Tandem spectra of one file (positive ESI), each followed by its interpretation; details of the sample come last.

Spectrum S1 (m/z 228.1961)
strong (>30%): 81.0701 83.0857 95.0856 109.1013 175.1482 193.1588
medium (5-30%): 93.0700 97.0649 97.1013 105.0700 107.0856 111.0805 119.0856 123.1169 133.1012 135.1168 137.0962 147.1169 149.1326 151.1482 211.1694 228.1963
Fragments: 175.1482 C13H19+, 95.0856 C7H11+. The ion is C13H26NO2+. Likely class: Fatty Acyls. Observed at 8.4 min.

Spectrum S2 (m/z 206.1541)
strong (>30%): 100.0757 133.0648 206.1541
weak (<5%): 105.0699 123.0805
Assigned ions: 133.0648 C9H9O+, 105.0699 C8H9+, 100.0757 C5H10NO+. C13H20NO+; most likely C13H19NO as [M+H]+. No structure assigned. Likely class: Benzene and substituted derivatives. Observed at 8.4 min.

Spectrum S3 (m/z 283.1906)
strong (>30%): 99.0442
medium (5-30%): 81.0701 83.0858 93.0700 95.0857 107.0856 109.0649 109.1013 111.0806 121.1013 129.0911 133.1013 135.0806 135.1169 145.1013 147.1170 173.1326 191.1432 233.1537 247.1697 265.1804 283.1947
Assigned ions: 265.1804 C16H25O3+, 111.0806 C7H11O+, 107.0856 C8H11+, 99.0442 C5H7O2+. C16H27O4+; most likely C16H26O4 as [M+H]+. No structure assigned. Observed at 8.4 min.

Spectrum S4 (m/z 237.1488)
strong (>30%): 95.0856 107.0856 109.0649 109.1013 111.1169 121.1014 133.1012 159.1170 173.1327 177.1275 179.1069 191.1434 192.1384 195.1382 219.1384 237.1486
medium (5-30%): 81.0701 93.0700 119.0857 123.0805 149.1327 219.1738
Peaks explained: 219.1384 C14H19O2+, 179.1069 C11H15O2+, 177.1275 C12H17O+. C14H21O3+; most likely C14H20O3 as [M+H]+. No structure assigned. Observed at 8.4 min.
Ranked candidates for C14H20O3 [M+H]+: CC(=O)C=C(C)C12OOC(C=C1C)CC2(C)C (10%); not listed (90%)

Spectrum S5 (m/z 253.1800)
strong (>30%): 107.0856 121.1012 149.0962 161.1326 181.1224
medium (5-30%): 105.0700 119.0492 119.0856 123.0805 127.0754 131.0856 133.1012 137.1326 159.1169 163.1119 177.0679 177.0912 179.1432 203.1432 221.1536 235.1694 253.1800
C15H25O3+; most likely C15H24O3 as [M+H]+. No structure assigned. Observed at 8.4 min.

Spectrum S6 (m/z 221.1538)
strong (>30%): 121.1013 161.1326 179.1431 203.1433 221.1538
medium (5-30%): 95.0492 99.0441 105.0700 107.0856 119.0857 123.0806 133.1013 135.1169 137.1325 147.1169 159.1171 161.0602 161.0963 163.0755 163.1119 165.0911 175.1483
Main product ions: 203.1433 C14H19O+, 179.1431 C12H19O+, 161.1326 C12H17+. The ion is C14H21O2+. Observed at 8.4 min.

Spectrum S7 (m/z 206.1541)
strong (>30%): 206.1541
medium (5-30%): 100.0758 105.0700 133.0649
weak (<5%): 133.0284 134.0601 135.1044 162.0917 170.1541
Fragments: 133.0649 C9H9O+, 105.0700 C8H9+, 100.0758 C5H10NO+. C13H20NO+; most likely C13H19NO as [M+H]+. No structure assigned. Observed at 8.5 min.

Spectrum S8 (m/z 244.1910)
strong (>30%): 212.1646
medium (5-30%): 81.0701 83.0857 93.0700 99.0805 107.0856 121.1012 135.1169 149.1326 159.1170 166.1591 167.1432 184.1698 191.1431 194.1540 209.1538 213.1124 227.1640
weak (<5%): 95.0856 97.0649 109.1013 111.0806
Assigned ions: 212.1646 C12H22NO2+, 209.1538 C13H21O2+, 194.1540 C12H20NO+, 167.1432 C11H19O+, 166.1591 C11H20N+, 149.1326 C11H17+. The ion is C13H26NO3+. Likely class: Fatty Acyls. Observed at 8.5 min.

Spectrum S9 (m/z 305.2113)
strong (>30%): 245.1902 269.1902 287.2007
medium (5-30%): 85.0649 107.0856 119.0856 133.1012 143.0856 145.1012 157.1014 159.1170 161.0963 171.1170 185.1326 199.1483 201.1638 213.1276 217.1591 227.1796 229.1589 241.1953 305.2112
Assigned ions: 287.2007 C19H27O2+, 269.1902 C19H25O+, 227.1796 C17H23+, 171.1170 C13H15+, 143.0856 C11H11+, 119.0856 C9H11+. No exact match. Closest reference: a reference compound, CC(CCC(=O)O)C1CCC2C3CC(=O)C4CC(O)CCC4(C)C3CCC12C ([M+H-H2O]+ 373.2737), shifted by -68.0626 (-C5H8). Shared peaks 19, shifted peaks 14. That gives C19H29O3+. The link is tentative. Observed at 8.5 min.

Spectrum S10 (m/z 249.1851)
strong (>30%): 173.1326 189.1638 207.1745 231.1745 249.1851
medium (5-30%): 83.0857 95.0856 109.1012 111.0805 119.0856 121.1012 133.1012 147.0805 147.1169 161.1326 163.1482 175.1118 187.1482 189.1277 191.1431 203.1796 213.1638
Main product ions: 231.1745 C16H23O+, 173.1326 C13H17+. The ion is C16H25O2+. Likely class: Prenol lipids. Observed at 8.5 min.

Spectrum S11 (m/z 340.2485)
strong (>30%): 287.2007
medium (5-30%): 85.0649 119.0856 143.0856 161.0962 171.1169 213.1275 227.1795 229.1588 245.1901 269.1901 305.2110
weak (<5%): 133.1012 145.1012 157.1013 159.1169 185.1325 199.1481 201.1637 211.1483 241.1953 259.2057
Fragment formulas: 305.2110 C19H29O3+, 287.2007 C19H27O2+, 269.1901 C19H25O+. The ion is C19H34NO4+. Observed at 8.5 min.

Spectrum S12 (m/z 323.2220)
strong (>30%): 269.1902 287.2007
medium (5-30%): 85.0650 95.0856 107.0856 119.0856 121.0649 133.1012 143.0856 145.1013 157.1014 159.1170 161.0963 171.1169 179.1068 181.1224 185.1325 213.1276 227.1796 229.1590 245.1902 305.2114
Fragment formulas: 287.2007 C19H27O2+, 269.1902 C19H25O+, 227.1796 C17H23+, 161.0963 C11H13O+. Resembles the [M+H-H2O]+ spectrum of aphidicolin (CC1(CO)C(O)CCC2(C)C1CCC1CC3CC12CCC3(O)CO, m/z 321.2424); the precursor differs by +O -CH2. 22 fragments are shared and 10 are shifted. That gives C19H31O4+. The link is tentative. Observed at 8.5 min.

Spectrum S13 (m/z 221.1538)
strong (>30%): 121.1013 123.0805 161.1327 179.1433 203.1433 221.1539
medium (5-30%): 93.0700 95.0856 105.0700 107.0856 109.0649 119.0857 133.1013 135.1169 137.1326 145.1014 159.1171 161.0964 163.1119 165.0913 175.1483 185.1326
Peaks explained: 203.1433 C14H19O+, 179.1433 C12H19O+, 161.1327 C12H17+, 123.0805 C8H11O+. The ion is C14H21O2+. Observed at 8.5 min.

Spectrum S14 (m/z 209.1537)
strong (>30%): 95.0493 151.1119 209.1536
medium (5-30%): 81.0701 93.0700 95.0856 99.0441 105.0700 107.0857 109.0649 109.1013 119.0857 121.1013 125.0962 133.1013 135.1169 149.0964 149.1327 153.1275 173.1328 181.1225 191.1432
Fragment formulas: 151.1119 C10H15O+, 95.0493 C6H7O+. The ion is C13H21O2+. Observed at 8.5 min.

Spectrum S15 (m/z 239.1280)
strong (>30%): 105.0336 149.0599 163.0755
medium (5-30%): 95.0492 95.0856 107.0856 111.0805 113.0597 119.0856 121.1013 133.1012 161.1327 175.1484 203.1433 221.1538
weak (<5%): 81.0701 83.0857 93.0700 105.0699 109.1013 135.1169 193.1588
Peaks explained: 149.0599 C9H9O2+, 105.0336 C7H5O+. C13H19O4+; most likely C13H18O4 as [M+H]+. No structure assigned. Likely class: Benzene and substituted derivatives. Observed at 8.6 min.

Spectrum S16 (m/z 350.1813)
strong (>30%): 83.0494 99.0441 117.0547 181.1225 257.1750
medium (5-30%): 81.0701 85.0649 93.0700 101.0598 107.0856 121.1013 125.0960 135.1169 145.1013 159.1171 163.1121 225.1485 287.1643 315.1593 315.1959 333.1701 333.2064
Assigned ions: 257.1750 C14H25O4+, 99.0441 C5H7O2+. The ion is C15H28NO8+. Observed at 8.6 min.

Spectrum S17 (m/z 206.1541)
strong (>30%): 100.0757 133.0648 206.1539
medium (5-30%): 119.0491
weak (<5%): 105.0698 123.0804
Fragment formulas: 133.0648 C9H9O+, 119.0491 C8H7O+, 100.0757 C5H10NO+. C13H20NO+; most likely C13H19NO as [M+H]+. No structure assigned. Likely class: Benzene and substituted derivatives. Observed at 8.6 min.

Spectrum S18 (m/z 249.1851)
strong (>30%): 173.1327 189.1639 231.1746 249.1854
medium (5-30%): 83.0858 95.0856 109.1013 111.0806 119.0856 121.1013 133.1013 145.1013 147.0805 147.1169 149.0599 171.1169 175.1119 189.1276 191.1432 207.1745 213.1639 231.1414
Main product ions: 231.1746 C16H23O+, 189.1639 C14H21+. The ion is C16H25O2+. Likely class: Prenol lipids. Observed at 8.6 min.

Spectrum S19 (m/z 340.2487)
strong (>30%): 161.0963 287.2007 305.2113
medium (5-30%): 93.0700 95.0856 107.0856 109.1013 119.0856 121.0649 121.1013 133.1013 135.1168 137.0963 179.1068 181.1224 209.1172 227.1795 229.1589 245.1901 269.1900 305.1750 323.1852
Peaks explained: 305.2113 C19H29O3+, 287.2007 C19H27O2+, 269.1900 C19H25O+, 209.1172 C12H17O3+, 181.1224 C11H17O2+, 161.0963 C11H13O+. C19H34NO4+; most likely C19H30O4 as [M+NH4]+. No structure assigned. Observed at 8.6 min.

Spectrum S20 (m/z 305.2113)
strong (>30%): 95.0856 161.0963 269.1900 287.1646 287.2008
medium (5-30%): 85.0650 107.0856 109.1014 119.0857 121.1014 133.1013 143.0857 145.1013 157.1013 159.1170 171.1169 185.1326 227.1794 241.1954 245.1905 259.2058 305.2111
Peaks explained: 287.2008 C19H27O2+, 161.0963 C11H13O+. The ion is C19H29O3+. Observed at 8.6 min.

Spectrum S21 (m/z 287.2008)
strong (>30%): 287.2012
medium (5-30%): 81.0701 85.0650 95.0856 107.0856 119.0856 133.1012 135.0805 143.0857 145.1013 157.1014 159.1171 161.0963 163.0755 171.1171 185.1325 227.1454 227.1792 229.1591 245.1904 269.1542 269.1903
Assigned ions: 269.1903 C19H25O+, 245.1904 C17H25O+, 229.1591 C16H21O+, 119.0856 C9H11+, 107.0856 C8H11+, 95.0856 C7H11+. The ion is C19H27O2+. Observed at 8.7 min.

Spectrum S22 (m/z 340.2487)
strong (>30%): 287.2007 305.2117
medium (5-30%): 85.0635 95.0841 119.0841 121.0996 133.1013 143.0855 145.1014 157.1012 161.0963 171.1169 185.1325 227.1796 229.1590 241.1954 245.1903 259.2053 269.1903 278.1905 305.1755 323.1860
Fragment formulas: 305.2117 C19H29O3+, 287.2007 C19H27O2+. C19H34NO4+; most likely C19H30O4 as [M+NH4]+. No structure assigned. Observed at 8.7 min.

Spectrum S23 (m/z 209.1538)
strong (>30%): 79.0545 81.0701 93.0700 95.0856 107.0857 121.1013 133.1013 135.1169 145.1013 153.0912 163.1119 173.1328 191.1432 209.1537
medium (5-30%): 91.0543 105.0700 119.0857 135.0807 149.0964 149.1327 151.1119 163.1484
The ion is C13H21O2+. Observed at 8.7 min.

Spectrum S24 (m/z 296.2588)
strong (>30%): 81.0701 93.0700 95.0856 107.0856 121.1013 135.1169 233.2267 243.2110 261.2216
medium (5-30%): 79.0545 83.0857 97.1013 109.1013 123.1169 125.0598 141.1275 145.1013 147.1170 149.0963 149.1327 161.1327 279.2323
Peaks explained: 233.2267 C17H29+, 135.1169 C10H15+, 121.1013 C9H13+. The ion is C18H34NO2+. Observed at 8.7 min.

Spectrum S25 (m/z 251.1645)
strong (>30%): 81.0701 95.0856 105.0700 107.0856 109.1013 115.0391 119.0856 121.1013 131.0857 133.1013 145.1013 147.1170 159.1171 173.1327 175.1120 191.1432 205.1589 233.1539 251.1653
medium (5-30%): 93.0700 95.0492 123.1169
Fragment formulas: 233.1539 C15H21O2+, 191.1432 C13H19O+, 175.1120 C12H15O+, 173.1327 C13H17+, 133.1013 C10H13+, 109.1013 C8H13+. C15H23O3+; most likely C15H22O3 as [M+H]+. No structure assigned. Observed at 8.7 min.

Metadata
Source given for the study: environmental samples
Instrument: Q Exactive
Run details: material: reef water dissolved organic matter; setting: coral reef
Title: Moorea2021 Diel PearlJam Recharge
